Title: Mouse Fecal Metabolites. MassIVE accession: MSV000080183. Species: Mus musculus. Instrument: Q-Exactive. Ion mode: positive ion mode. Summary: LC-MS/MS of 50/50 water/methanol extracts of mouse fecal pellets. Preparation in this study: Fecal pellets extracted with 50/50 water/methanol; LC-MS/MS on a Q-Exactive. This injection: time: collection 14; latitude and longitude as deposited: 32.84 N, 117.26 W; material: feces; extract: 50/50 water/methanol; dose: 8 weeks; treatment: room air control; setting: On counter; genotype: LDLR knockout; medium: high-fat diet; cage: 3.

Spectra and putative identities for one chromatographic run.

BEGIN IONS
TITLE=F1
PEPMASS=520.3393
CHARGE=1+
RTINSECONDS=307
60.0812 57 C3H10N+
86.0965 208 C5H12N+
104.1070 805 C5H14NO+
105.1103 48
124.9999 62 C2H6O4P+
184.0735 999 C5H15NO4P+
185.0772 62
502.3278 32
520.3400 103 C26H51NO7P+ (precursor)
END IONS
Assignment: LPC 18:2, C26H50NO7P, [M+H]+; lysophosphatidylcholine by its class-specific fragments.

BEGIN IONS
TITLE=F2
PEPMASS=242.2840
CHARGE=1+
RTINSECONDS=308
57.0703 516 C4H9+
58.0741 26
69.0707 28 C5H9+
71.0858 382 C5H11+
72.0895 19
81.0707 35
85.1012 228 C6H13+
95.0863 30
109.1023 29
242.2840 999 C16H36N+ (precursor)
END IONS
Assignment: The ion is C16H36N+.

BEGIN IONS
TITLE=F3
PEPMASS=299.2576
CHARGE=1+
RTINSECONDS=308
57.0703 237 C4H9+
67.0546 246 C5H7+
69.0701 398 C5H9+
81.0700 525 C6H9+
83.0856 506 C6H11+
85.0648 112 C5H9O+
93.0699 171 C7H9+
95.0855 999 C7H11+
97.1011 341 C7H13+
105.0699 141 C8H9+
107.0854 196 C8H11+
109.1012 635 C8H13+
111.1168 135 C8H15+
117.0698 142 C9H9+
119.0855 174 C9H11+
121.1013 167 C9H13+
123.1169 363 C9H15+
131.0857 306 C10H11+
133.1013 314 C10H13+
135.1169 131 C10H15+
137.1327 166 C10H17+
145.1012 273 C11H13+
147.1167 192 C11H15+
155.0855 164
159.1166 265 C12H15+
171.1166 148
173.1326 252
199.1510 131
211.1481 189
221.2264 197 C16H29+ (C2H6O3 lost)
239.2366 269 C16H31O+ (C2H4O2 lost)
253.1948 417
254.1980 113
255.2140 213
270.2782 190
282.2781 408
END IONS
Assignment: The ion is C18H35O3+.

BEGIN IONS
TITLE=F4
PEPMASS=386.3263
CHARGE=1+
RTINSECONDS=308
59.0496 86 C3H7O+
60.0812 116 C3H10N+
81.0700 35
84.0809 35
85.0285 999 C4H5O2+
86.0317 41
95.0854 39
327.2522 59 C19H35O4+ (C3H9N lost)
351.3040 30
386.3263 430 C22H44NO4+ (precursor)
END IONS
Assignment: Lipid: CAR 15:0 (C22H43NO4, [M+H]+).

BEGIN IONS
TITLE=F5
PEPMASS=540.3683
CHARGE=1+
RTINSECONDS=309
59.0612 46
81.0700 82 C6H9+
87.0440 67
93.0709 47 C7H9+
95.0865 80 C7H11+
107.0867 77 C8H11+
109.1012 77 C8H13+
119.0857 77 C9H11+
120.0809 639 C8H10N+
121.0849 53
121.1011 57 C9H13+
125.0976 46
133.1015 66 C10H13+
135.1171 78 C10H15+
147.1188 77
149.1344 46
159.1190 41
161.1322 60 C12H17+
166.0862 999 C9H12NO2+
167.0898 89
175.1506 38
182.0815 65
199.1511 42
201.1642 56 C15H21+
211.1480 62 C16H19+
215.1829 73
225.1673 47
229.1585 61 C16H21O+
248.1318 47
321.2569 185 C24H33+
322.2612 51
339.2681 250 C24H35O+
340.2725 79
369.3371 92
504.3475 335 C33H46NO3+ (2 H2O lost)
505.3513 179 C33H47NO3+•
END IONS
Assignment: Level 2: Phe-DCA | C33H49NO5 | [M+H]+ | C(Cc1ccccc1)(NC(=O)CCC(C)C1CCC2C3CCC4CC(O)CCC4(C)C3CC(O)C12C)C(=O)O The spectrum does not separate it from Phe-HDCA (CC(CCC(=O)NC(Cc1ccccc1)C(=O)O)C1CCC2C3CC(O)C4CC(O)CCC4(C)C3CCC12C).

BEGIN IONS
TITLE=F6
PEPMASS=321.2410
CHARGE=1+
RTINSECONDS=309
55.0550 195 C4H7+
57.0706 250 C4H9+
67.0545 666 C5H7+
69.0702 367 C5H9+
71.0858 469 C5H11+
79.0542 283 C6H7+
81.0699 828 C6H9+
83.0856 306 C6H11+
85.1019 186 C6H13+
91.0550 283 C7H7+
93.0699 557 C7H9+
95.0855 999 C7H11+
99.0815 260 C6H11O+
105.0700 495 C8H9+
107.0854 536 C8H11+
109.1011 426 C8H13+
111.0818 225 C7H11O+
119.0855 362 C9H11+
121.1026 507
123.0805 328 C8H11O+
123.1183 176
131.0858 459 C10H11+
133.1013 397 C10H13+
135.1169 295 C10H15+
145.1014 313 C11H13+
147.1172 296 C11H15+
149.0979 168
149.1327 326 C11H17+
159.1188 224
161.1343 255
171.1189 206
173.1352 249
193.1254 180
285.2266 187
303.2308 977 C20H31O2+ (H2O lost)
304.2395 243 C20H32O2+•
END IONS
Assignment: C20H33O3+; most likely C20H32O3 as [M+H]+. No structure assigned.

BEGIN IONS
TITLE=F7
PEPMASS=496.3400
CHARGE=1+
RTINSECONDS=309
86.0964 113 C5H12N+
104.1069 118 C5H14NO+
124.9998 44 C2H6O4P+
184.0733 999 C5H15NO4P+
185.0768 60
END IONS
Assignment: Fragments are those of a lysophosphatidylcholine. Mass fits LPC 16:0, C24H50NO7P, as [M+H]+.

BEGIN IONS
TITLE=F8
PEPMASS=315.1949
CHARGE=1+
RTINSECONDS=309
81.0699 41
95.0854 59
107.0855 30 C8H11+
109.1013 41
131.0855 34 C10H11+
145.0649 33 C10H9O+
147.0805 54 C10H11O+
149.0961 41
171.0805 42 C12H11O+
187.1118 999 C13H15O+
188.1152 159
199.1118 95 C14H15O+
213.1273 55 C15H17O+
227.1431 70 C16H19O+ (C4H8O2 lost)
253.1949 35 C19H25+ (CH2O3 lost)
269.1893 120 C19H25O+ (CH2O2 lost)
271.2050 42 C19H27O+ (CO2 lost)
315.1949 609 C20H27O3+ (precursor)
END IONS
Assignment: 1,4a-dimethyl-9-oxo-7-propan-2-yl-3,4,10,10a-tetrahydro-2H-phenanthrene-1-carboxylic acid, C20H26O3, [M+H]+, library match (level 2). SMILES CC(C)c1ccc2c(c1)C(=O)CC1C(C)(C(=O)O)CCCC21C

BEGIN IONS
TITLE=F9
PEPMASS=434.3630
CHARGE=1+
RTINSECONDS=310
55.0550 61 C4H7+
67.0550 129 C5H7+
69.0707 135 C5H9+
81.0700 310 C6H9+
83.0864 123 C6H11+
84.0808 238
93.0708 156 C7H9+
95.0855 332 C7H11+
97.1017 96 C7H13+
105.0709 61 C8H9+
107.0867 193 C8H11+
109.1024 245 C8H13+
111.1176 58 C8H15+
119.0869 189
121.1027 216
123.1183 142
131.0868 57 C10H11+
133.1027 200
135.1186 218
147.1186 197
149.1342 210
153.0427 69
159.1187 126
161.1325 311 C12H17+
163.1495 127 C12H19+
175.1482 229 C13H19+
187.1505 58
189.1665 181
201.1661 133
203.1822 162
215.1795 216 C16H23+
229.1970 67 C17H25+
243.2135 158
257.2289 70
399.3259 999 C27H43O2+ (H2O + NH3 lost)
400.3293 404
END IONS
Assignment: The ion is C27H48NO3+.

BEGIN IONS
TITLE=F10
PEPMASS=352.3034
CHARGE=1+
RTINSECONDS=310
55.0550 115 C4H7+
57.0703 377 C4H9+
67.0551 136 C5H7+
69.0707 131 C5H9+
71.0857 532 C5H11+
72.0810 280
79.0550 117 C6H7+
81.0699 307 C6H9+
83.0864 154 C6H11+
85.1012 578 C6H13+
89.0597 999
90.0558 133
93.0707 163 C7H9+
95.0865 213 C7H11+
97.1016 65 C7H13+
105.0710 106 C8H9+
107.0709 119 C4H11O3+
107.0869 188
109.1025 145 C8H13+
118.0861 213
119.0867 69
121.1023 124 C9H13+
123.1176 69 C9H15+
131.0874 127
133.0860 475
133.1025 104
145.1031 55
149.0977 57
157.1032 63
171.1183 53
177.1139 65
195.1232 582 C8H19O5+
230.1435 344
308.2981 60
335.2793 561 C18H39O5+ (NH3 lost)
336.2841 87
END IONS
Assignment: The ion is C18H42NO5+.

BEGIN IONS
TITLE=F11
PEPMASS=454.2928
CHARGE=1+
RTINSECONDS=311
57.0703 96 C4H9+
62.0604 238 C2H8NO+
69.0701 30
71.0858 99 C5H11+
81.0700 58 C6H9+
83.0856 45 C6H11+
85.1013 50 C6H13+
95.0854 86 C7H11+
109.1012 53 C8H13+
155.0103 83 C3H8O5P+
282.2783 136 C18H36NO+
283.2819 35
313.2728 999 C19H37O3+
314.2760 237
393.2402 35
END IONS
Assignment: Fragments are those of a lysophosphatidylethanolamine. Mass fits LPE 16:0, C21H44NO7P, as [M+H]+. Branching and the place of the chain on the backbone are not determined.

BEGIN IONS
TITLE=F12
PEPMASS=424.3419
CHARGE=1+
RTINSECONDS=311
55.0547 35
60.0812 165 C3H10N+
69.0702 87 C5H9+
81.0700 45 C6H9+
83.0856 62 C6H11+
85.0285 999 C4H5O2+
86.0318 44
95.0855 49 C7H11+
97.1012 42 C7H13+
109.1013 36
144.1019 32
149.0962 58 C10H13O+
424.3423 428 C25H46NO4+ (precursor)
END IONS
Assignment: The ion is C25H46NO4+.

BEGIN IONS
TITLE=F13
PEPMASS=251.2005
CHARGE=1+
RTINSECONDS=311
55.0183 467 C3H3O+
55.0547 407 C4H7+
57.0703 344 C4H9+
59.0499 176 C3H7O+
67.0545 473 C5H7+
69.0702 420 C5H9+
71.0864 178 C5H11+
79.0550 275 C6H7+
81.0700 999 C6H9+
83.0857 364 C6H11+
85.1012 461 C6H13+
91.0549 139 C7H7+
93.0708 462 C7H9+
95.0855 893 C7H11+
97.1011 348 C7H13+
105.0709 155 C8H9+
107.0856 390 C8H11+
109.1012 557 C8H13+
113.0961 444 C7H13O+
119.0868 175 C9H11+
121.1012 739 C9H13+
123.0818 180 C8H11O+
123.1167 271 C9H15+
125.0962 999 C8H13O+
131.0872 141
133.1013 287 C10H13+
135.0819 151
135.1170 447 C10H15+
153.1291 143
155.1087 189
159.1183 156
191.1807 141 C14H23+ (C2H4O2 lost)
193.1981 169
217.1980 252
233.1931 196
251.2012 467 C16H27O2+ (precursor)
END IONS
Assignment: The ion is C16H27O2+.

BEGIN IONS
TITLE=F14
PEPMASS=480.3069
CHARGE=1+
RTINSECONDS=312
55.0551 43 C4H7+
57.0343 44 C3H5O+
57.0703 68 C4H9+
62.0604 127 C2H8NO+
67.0544 71 C5H7+
69.0701 133 C5H9+
71.0863 56 C5H11+
81.0700 169 C6H9+
83.0856 114 C6H11+
93.0708 47 C7H9+
95.0855 163 C7H11+
97.1021 65 C7H13+
104.1080 75
107.0857 71 C8H11+
109.1013 120 C8H13+
111.1180 39
121.1013 105 C9H13+
123.1182 58
126.0236 73
135.1169 73 C10H15+
147.1189 39
149.0962 999 C10H13O+
149.1345 53
150.0995 53
161.1345 40
165.0911 178 C10H13O2+
184.0763 46
189.1300 41
285.2416 92 C17H33O3+
308.2995 48
339.2523 39
339.2894 826 C21H39O3+
340.2927 242
371.2954 131
447.3463 56
463.2973 45
END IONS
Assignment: lysophosphatidylethanolamine; LPE 18:1; C23H46NO7P; [M+H]+.

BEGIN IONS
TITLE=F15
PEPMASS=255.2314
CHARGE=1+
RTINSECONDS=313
55.0547 374 C4H7+
57.0703 999 C4H9+
67.0545 282 C5H7+
69.0701 921 C5H9+
71.0857 745 C5H11+
79.0543 124 C6H7+
81.0700 633 C6H9+
83.0492 84 C5H7O+
83.0856 946 C6H11+
84.0888 85
85.1012 417 C6H13+
93.0698 362 C7H9+
95.0855 579 C7H11+
97.0648 337 C6H9O+
97.1011 709 C7H13+
107.0855 444 C8H11+
109.1012 363 C8H13+
111.0805 227 C7H11O+
111.1168 193 C8H15+
115.0754 109 C6H11O2+
121.1012 540 C9H13+
123.1168 244 C9H15+
125.0962 279 C8H13O+
129.0911 97 C7H13O2+
135.1169 693 C10H15+
137.1326 135 C10H17+
139.1118 288 C9H15O+
149.1325 586
153.1273 247 C10H17O+
163.1480 362
167.1430 167 C11H19O+ (C5H12O lost)
177.1638 110 C13H21+ (C3H10O2 lost)
181.1585 104 C12H21O+ (C4H10O lost)
219.2105 682 C16H27+ (2 H2O lost)
220.2140 175
237.2210 308 C16H29O+ (H2O lost)
END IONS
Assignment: The ion is C16H31O2+.

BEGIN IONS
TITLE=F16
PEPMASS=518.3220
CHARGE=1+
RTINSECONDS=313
86.0965 167 C5H12N+
104.1070 999 C5H14NO+
105.1104 60
146.9818 182 C2H5NaO4P+
313.2729 82 C19H37O3+
459.2485 354 C21H41NaO7P+ (C3H9N lost)
460.2518 98
518.3220 94 C24H50NNaO7P+ (precursor)
END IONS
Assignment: LPC 16:0, C24H50NO7P, [M+Na]+ (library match).

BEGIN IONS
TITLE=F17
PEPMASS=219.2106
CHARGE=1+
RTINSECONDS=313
55.0547 55 C4H7+
57.0703 77 C4H9+
67.0545 167 C5H7+
69.0702 127 C5H9+
71.0863 19
79.0544 122 C6H7+
81.0700 320 C6H9+
82.0734 26
83.0856 85 C6H11+
85.1020 20
93.0699 298 C7H9+
94.0741 23
95.0855 292 C7H11+
96.0898 24
97.1012 53 C7H13+
107.0856 316 C8H11+
108.0890 31
109.1012 205 C8H13+
110.1057 22
121.1013 481 C9H13+ (C7H14 lost)
122.1061 61
123.1169 150 C9H15+ (C7H12 lost)
124.1218 20
135.1170 580 C10H15+ (C6H12 lost)
136.1203 78
137.1327 110 C10H17+ (C6H10 lost)
149.1325 402 C11H17+ (C5H10 lost)
150.1360 62
151.1486 25 C11H19+ (C5H8 lost)
161.1346 18
163.1480 286 C12H19+ (C4H8 lost)
164.1513 38
177.1639 89 C13H21+ (C3H6 lost)
178.1698 18
219.2107 999 C16H27+ (precursor)
END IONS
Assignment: The ion is C16H27+.

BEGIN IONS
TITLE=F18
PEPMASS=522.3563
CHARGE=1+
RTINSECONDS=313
60.0812 33
86.0964 138 C5H12N+
104.1069 363 C5H14NO+
124.9999 53 C2H6O4P+
184.0734 999 C5H15NO4P+
185.0769 63
522.3559 42 C26H53NO7P+ (precursor)
END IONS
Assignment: LPC 18:1, C26H52NO7P, [M+H]+; lysophosphatidylcholine by its class-specific fragments.
